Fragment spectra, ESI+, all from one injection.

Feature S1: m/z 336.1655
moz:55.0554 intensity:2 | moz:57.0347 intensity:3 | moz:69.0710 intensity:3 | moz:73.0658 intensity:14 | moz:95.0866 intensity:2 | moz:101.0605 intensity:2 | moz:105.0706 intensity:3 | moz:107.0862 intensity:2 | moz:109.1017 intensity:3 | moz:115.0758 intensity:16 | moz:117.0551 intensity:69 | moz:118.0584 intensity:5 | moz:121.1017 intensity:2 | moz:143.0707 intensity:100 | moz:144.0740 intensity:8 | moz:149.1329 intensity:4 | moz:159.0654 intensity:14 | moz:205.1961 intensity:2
Ion C14H26NO8+, likely [M+NH4]+ of C14H22O8; structure open. Confidence 0.96. Elutes at 490 s.

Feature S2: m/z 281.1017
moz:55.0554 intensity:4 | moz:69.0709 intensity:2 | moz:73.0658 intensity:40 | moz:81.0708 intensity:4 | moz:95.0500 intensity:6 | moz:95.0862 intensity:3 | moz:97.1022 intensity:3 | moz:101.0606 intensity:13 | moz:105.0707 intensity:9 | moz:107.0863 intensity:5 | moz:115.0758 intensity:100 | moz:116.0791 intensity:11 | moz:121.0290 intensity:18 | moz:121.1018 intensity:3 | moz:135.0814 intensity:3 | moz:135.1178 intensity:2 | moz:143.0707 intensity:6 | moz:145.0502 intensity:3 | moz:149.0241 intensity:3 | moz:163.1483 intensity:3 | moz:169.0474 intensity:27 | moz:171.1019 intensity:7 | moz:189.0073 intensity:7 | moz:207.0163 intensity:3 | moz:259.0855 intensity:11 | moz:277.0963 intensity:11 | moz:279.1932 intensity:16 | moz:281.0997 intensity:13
Ion C14H17O6+, likely [M+H]+ of C14H16O6; structure open. Confidence 0.98. Elutes at 510 s.

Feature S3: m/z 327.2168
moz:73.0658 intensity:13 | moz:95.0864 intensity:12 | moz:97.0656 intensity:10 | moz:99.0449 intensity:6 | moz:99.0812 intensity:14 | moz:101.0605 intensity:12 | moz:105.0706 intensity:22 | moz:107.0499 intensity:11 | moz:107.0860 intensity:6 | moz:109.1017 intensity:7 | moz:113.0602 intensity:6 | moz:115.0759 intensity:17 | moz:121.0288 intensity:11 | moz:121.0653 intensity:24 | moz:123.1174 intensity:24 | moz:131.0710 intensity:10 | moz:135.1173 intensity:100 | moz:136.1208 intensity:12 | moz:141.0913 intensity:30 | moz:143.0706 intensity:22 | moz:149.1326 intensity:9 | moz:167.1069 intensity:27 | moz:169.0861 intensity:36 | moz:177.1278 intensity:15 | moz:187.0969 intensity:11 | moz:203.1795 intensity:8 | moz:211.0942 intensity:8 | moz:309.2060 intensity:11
Ion formula C18H31O5+; adduct and structure open. Confidence 0.97. Elutes at 496 s.

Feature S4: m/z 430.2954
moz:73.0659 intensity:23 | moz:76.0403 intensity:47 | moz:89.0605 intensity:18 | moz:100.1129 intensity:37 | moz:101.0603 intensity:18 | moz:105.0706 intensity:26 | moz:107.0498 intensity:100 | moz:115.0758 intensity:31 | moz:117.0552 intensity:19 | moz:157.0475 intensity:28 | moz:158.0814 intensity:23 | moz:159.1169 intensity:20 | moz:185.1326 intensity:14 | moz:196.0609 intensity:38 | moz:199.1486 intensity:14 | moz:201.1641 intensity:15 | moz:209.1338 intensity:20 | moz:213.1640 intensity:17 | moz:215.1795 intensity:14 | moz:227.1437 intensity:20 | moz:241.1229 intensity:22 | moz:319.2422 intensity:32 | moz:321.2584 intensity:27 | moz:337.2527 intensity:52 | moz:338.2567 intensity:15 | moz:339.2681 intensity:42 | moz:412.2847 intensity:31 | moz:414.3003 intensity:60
Ion formula C26H40NO4+; adduct and structure open. Confidence 0.98. Elutes at 490 s.

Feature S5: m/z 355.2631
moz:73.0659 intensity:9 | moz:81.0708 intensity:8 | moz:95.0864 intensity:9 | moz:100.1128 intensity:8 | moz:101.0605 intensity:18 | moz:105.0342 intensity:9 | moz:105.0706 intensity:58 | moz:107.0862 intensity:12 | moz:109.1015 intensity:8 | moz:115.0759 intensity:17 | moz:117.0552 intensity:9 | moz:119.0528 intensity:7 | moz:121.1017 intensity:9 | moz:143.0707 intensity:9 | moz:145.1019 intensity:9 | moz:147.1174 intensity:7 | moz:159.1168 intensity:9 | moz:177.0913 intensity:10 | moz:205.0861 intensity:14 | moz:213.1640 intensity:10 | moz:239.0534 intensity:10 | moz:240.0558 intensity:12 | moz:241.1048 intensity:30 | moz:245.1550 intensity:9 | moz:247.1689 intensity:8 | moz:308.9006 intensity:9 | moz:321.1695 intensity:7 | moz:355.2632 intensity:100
Ion formula C24H35O2+; adduct and structure open. Confidence 0.93. Elutes at 503 s.

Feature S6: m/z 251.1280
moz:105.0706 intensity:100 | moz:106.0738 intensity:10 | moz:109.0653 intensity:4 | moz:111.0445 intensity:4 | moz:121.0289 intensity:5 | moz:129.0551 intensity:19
Ion C14H19O4+, likely [M+H]+ of C14H18O4; structure open. Confidence 0.99. Elutes at 491 s.
Ranked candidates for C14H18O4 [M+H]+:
6-oxo-6-(2-phenylethoxy)hexanoic acid, O=C(O)CCCCC(=O)OCCc1ccccc1 (in silico): 10%
phenethyl 5-hydroxy-4-oxohexanoate, CC(O)C(=O)CCC(=O)OCCc1ccccc1: 6%
none of these: 84%

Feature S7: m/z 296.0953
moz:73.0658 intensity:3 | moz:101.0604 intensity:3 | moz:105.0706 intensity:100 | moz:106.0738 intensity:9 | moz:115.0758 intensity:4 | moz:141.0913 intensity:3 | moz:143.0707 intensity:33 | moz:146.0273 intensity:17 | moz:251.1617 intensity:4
Best formula C14H17NO4S as [M+H]+; not identified further. Elutes at 501 s.

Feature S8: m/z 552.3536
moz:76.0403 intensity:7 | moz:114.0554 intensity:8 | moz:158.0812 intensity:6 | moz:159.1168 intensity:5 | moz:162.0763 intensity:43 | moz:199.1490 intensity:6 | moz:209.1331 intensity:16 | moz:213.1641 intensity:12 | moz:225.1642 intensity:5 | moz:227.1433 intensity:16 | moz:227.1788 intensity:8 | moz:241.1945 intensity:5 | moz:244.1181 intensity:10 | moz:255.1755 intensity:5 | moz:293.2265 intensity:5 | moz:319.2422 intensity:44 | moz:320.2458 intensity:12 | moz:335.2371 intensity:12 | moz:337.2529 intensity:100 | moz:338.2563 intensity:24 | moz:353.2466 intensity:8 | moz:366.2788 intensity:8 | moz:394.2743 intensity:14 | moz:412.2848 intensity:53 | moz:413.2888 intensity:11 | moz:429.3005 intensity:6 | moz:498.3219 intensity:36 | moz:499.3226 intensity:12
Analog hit: Val-CA | CC(C)C(NC(=O)CCC(C)C1CCC2C3C(O)CC4CC(O)CCC4(C)C3CC(O)C12C)C(=O)O | [M+H]+ | delta +43.9898 | +CO2. Formula C30H49NO8, [M+H]+. Treat the relationship as a lead only. Elutes at 488 s.

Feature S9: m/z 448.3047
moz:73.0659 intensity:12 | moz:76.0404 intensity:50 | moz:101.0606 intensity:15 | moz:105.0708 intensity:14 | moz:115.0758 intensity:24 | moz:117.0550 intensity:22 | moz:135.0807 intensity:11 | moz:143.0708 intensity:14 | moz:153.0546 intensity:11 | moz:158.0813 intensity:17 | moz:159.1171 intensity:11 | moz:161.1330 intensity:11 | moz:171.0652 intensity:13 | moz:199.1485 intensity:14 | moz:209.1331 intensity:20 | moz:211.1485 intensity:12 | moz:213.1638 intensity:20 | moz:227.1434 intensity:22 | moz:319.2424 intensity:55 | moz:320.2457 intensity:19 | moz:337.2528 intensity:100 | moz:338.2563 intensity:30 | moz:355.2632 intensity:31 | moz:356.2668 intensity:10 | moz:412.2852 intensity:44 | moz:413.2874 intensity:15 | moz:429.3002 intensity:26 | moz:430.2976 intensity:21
Ion formula C26H42NO5+; adduct and structure open. Class: Steroids and steroid derivatives. Confidence 1.00. Elutes at 488 s.

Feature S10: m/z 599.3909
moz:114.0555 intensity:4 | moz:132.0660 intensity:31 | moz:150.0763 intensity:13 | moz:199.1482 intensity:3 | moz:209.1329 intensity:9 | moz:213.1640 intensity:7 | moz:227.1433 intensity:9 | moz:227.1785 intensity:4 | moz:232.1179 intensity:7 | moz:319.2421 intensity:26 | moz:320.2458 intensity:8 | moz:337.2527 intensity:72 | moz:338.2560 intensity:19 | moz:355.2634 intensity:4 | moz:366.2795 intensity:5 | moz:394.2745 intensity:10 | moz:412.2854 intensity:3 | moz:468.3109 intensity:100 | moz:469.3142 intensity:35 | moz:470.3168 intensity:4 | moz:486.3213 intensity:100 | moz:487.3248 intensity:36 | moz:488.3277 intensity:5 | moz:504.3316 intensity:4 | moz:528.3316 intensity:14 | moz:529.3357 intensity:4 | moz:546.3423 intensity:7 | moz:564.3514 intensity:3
Ion C31H55N2O9+, likely [M+NH4]+ of C31H51NO9; structure open. Confidence 0.91. Elutes at 500 s.
Ranked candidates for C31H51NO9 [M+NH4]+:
CC(=O)OC1CCC2(C)C(C1)CC(O)C1C2CC(O)C2(C)C(C(C)CCC(=O)NCC(=O)OCC(O)CO)CCC12 (in silico): 6%
CC(=O)OC1CC2CC(O)CCC2(C)C2CC(O)C3(C)C(C(C)CCC(=O)NCC(=O)OCC(O)CO)CCC3C12 (in silico): 5%
none of these: 89%

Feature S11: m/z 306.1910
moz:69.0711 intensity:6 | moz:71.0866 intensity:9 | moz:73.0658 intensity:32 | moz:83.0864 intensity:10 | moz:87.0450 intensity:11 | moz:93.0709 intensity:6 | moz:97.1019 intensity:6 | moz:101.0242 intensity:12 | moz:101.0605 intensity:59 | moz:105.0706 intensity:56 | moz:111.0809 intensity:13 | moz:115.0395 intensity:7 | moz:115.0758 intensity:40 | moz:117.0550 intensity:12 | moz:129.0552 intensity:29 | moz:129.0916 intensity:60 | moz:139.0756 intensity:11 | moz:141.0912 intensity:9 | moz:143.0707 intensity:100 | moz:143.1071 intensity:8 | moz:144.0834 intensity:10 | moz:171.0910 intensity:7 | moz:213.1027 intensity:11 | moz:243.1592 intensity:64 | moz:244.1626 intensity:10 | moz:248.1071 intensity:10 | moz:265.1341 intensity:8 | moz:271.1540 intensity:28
Ion C14H28NO6+, likely [M+NH4]+ of C14H24O6; structure open. Confidence 0.95. Elutes at 504 s.

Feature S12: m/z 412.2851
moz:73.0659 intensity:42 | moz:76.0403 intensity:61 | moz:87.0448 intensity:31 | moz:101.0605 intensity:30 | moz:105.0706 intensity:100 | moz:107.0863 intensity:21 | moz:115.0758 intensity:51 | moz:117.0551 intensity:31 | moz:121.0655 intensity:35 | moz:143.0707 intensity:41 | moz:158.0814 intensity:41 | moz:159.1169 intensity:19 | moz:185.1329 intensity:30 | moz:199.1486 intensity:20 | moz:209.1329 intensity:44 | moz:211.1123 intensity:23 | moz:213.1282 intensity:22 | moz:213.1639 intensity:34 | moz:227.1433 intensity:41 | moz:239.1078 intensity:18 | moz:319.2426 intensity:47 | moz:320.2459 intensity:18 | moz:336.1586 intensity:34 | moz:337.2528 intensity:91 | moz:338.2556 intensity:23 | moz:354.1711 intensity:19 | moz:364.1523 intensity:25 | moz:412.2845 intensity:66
Ion formula C26H38NO3+; adduct and structure open. May be an in-source fragment. Confidence 0.92. Elutes at 490 s.

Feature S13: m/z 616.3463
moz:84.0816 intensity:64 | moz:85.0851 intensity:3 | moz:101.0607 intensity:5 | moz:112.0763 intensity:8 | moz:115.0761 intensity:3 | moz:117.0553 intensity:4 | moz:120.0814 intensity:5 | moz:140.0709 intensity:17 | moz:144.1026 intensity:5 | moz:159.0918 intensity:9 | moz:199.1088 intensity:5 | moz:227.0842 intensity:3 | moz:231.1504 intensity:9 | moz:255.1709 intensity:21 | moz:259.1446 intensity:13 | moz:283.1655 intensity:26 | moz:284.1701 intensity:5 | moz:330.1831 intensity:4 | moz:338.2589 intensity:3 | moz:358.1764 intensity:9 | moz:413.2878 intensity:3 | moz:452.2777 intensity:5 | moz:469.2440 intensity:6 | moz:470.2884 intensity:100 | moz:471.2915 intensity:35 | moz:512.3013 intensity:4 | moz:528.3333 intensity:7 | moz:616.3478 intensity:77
Ion C32H51NNaO9+, likely [M+Na]+ of C32H51NO9; structure open. Confidence 0.91. Elutes at 510 s.

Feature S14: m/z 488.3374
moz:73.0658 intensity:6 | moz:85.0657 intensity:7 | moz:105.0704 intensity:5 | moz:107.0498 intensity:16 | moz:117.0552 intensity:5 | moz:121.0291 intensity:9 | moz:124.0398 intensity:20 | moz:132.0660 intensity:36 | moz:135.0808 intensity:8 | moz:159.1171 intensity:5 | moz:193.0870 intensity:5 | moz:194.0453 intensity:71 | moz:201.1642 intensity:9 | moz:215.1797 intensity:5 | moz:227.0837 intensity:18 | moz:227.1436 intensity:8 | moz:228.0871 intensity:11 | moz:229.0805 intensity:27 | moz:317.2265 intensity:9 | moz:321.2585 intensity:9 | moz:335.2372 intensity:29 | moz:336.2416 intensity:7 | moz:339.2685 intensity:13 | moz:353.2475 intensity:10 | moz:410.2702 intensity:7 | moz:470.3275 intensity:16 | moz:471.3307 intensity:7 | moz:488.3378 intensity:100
Ion formula C29H46NO5+; adduct and structure open. This ion alone may not settle the call. Confidence 0.94. Elutes at 495 s.

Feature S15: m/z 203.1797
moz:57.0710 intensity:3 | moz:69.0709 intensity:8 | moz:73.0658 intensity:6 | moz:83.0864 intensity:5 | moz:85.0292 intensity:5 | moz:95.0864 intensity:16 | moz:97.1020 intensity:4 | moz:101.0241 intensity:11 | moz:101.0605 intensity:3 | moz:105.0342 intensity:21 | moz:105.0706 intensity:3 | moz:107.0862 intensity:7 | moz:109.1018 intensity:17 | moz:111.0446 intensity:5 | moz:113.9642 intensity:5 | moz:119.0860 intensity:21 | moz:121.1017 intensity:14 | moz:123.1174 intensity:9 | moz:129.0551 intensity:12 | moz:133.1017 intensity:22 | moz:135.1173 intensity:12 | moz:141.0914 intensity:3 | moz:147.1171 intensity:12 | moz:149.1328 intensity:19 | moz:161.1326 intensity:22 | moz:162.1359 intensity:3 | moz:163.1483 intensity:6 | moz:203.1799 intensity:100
Ion formula C15H23+; adduct and structure open. Confidence 0.99. Elutes at 499 s.

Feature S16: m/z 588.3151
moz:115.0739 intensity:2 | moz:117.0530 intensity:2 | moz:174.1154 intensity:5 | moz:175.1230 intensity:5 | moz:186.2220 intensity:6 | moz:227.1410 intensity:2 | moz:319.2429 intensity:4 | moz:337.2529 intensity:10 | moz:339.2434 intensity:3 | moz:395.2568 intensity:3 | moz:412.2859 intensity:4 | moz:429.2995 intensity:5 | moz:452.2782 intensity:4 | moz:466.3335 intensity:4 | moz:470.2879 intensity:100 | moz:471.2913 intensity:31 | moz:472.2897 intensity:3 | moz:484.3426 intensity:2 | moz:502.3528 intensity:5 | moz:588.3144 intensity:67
Ion C30H47NNaO9+, likely [M+Na]+ of C30H47NO9; structure open. Class: Steroids and steroid derivatives. Confidence 0.96. Elutes at 499 s.
Ranked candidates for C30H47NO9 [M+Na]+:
CC(CCC(=O)NCC(=O)O)C1CCC2C3C(O)CC4CC(OC(=O)CCC(=O)O)CCC4(C)C3CC(O)C12C: 43%
none of these: 57%

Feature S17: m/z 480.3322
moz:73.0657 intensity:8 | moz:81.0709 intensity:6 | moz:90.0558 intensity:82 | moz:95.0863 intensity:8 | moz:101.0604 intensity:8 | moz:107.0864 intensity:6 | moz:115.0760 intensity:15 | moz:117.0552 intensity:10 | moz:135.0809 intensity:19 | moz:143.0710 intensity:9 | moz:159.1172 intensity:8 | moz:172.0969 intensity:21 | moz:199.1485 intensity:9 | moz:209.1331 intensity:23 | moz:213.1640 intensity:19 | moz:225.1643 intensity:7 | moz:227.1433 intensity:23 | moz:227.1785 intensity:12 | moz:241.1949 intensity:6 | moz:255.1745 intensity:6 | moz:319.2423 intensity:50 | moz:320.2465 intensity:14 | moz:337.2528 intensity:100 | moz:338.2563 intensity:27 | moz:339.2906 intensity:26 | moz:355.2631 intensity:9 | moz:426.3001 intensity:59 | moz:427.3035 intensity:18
Formula C27H45NO6, ion [M+H]+. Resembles Ala-CA (CC(NC(=O)CCC(C)C1CCC2C3C(O)CC4CC(O)CCC4(C)C3CC(O)C12C)C(=O)O) but not peak for peak; possibly an isomer. Elutes at 501 s.

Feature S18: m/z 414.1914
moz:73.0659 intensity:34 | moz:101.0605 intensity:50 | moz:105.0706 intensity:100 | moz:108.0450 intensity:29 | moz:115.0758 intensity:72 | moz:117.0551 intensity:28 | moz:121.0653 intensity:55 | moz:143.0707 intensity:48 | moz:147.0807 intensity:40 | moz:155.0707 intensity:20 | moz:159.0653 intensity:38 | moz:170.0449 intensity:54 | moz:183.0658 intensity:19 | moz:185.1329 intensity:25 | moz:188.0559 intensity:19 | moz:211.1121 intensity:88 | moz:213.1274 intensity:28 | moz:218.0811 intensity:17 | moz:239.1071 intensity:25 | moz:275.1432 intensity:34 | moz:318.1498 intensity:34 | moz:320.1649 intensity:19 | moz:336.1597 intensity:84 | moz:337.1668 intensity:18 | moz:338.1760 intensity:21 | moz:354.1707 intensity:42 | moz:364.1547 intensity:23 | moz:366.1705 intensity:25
Ion C23H28NO6+, likely [M+H]+ of C23H27NO6; structure open. Confidence 0.93. Elutes at 496 s.

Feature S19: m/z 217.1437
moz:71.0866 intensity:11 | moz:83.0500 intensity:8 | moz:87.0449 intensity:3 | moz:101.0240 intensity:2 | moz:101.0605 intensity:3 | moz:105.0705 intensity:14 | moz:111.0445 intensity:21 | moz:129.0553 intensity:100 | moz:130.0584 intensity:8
Ion C11H21O4+, likely [M+H]+ of C11H20O4; structure open. Confidence 0.95. Elutes at 498 s.

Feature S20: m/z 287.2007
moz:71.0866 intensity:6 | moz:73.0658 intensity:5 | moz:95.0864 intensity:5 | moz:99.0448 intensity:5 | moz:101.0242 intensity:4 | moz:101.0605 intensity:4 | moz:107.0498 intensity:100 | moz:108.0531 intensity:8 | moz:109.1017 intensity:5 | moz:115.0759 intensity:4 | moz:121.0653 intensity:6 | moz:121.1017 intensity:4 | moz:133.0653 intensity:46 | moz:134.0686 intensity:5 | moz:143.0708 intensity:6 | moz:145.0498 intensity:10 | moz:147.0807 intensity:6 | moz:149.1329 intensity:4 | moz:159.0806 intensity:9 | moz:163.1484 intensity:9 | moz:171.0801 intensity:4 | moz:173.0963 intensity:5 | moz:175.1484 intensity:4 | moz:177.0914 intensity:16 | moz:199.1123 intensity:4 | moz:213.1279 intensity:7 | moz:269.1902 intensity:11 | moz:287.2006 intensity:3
Ion C19H27O2+, likely [M+H]+ of C19H26O2; structure open. Confidence 0.88. Elutes at 489 s.

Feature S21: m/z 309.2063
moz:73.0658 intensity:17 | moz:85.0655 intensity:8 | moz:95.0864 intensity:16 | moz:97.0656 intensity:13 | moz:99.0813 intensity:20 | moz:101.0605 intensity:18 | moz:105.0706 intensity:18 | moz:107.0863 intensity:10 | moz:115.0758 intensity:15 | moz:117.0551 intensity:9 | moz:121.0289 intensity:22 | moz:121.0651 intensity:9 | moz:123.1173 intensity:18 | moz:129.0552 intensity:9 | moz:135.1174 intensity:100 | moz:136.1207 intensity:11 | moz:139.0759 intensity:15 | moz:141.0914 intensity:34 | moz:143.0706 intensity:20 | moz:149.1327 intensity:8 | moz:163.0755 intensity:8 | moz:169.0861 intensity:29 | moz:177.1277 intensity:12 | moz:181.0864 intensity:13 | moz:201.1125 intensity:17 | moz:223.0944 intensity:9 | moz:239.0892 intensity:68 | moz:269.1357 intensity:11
Ion formula C18H29O4+; adduct and structure open. This ion alone may not settle the call. Confidence 0.95. Elutes at 496 s.

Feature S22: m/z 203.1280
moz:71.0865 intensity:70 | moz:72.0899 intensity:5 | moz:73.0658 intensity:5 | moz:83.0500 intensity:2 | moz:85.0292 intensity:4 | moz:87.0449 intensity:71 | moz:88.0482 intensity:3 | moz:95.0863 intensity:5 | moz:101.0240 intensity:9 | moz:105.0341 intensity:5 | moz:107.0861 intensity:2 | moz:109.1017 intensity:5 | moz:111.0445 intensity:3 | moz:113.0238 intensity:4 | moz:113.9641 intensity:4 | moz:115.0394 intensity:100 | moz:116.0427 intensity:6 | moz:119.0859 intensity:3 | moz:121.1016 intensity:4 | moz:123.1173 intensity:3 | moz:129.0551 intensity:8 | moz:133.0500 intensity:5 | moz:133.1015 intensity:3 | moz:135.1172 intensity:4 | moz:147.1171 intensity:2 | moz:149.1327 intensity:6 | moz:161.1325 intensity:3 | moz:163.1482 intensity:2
Ion C10H19O4+, likely [M+H]+ of C10H18O4; structure open. Confidence 0.95. Elutes at 511 s.

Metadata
Species: Fusarium fujikuroi
Acquired on: Q Exactive
Medium: high-nitrogen ICI medium (60 mM NH4NO3)
Treatment: unconditioned medium control
Material: culture extract
Project: Fusarium
Accession: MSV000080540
